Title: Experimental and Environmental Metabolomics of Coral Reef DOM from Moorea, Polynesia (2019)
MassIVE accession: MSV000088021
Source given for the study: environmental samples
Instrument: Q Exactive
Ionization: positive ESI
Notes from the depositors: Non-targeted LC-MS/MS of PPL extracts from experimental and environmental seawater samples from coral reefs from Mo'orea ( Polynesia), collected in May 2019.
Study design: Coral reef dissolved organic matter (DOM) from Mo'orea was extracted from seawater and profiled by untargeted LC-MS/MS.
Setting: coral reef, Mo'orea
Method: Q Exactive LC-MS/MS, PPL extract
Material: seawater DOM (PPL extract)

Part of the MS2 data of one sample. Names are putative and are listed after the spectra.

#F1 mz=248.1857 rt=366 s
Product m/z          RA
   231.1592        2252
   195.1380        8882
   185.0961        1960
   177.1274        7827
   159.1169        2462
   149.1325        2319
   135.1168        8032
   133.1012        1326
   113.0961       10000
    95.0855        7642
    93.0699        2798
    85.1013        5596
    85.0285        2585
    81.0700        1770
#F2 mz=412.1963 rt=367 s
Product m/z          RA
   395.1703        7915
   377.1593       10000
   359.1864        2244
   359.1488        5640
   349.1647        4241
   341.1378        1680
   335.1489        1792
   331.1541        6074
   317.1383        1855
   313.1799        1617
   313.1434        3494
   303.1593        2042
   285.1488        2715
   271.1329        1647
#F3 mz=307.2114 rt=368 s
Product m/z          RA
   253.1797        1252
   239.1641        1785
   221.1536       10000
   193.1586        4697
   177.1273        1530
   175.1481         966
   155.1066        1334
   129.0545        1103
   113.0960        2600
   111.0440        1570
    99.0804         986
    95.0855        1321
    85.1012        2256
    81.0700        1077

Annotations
F1 (248.1857): C12H26NO4+; most likely C12H22O4 as [M+NH4]+. No structure assigned. (p = 1.00).
Peak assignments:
  81.0700 C6H9+
  85.0285 C4H5O2+
  85.1013 C6H13+
  93.0699 C7H9+
  95.0855 C7H11+
  113.0961 C7H13O+
  133.1012 C10H13+
  135.1168 C10H15+
  149.1325 C11H17+
  159.1169 C12H15+
  177.1274 C12H17O+
  195.1380 C12H19O2+
  231.1592 C12H23O4+
F2 (412.1963): C20H30NO8+; most likely C20H26O8 as [M+NH4]+. No structure assigned.
Peak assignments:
  271.1329 C17H19O3+
  285.1488 C18H21O3+
  303.1593 C18H23O4+
  313.1434 C19H21O4+
  317.1383 C18H21O5+
  331.1541 C19H23O5+
  335.1489 C18H23O6+
  341.1378 C20H21O5+
  349.1647 C19H25O6+
  359.1488 C20H23O6+
  377.1593 C20H25O7+
  395.1703 C20H27O8+
F3 (307.2114): Ion formula C15H31O6+; adduct and structure open. Another ion of the same compound would help confirm this. (p = 0.95).
Peak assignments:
  81.0700 C6H9+
  85.1012 C6H13+
  95.0855 C7H11+
  99.0804 C6H11O+
  111.0440 C6H7O2+
  113.0960 C7H13O+
  129.0545 C6H9O3+
  155.1066 C9H15O2+
  175.1481 C13H19+
  177.1273 C12H17O+
  193.1586 C13H21O+
  221.1536 C14H21O2+
  239.1641 C14H23O3+
  253.1797 C15H25O3+
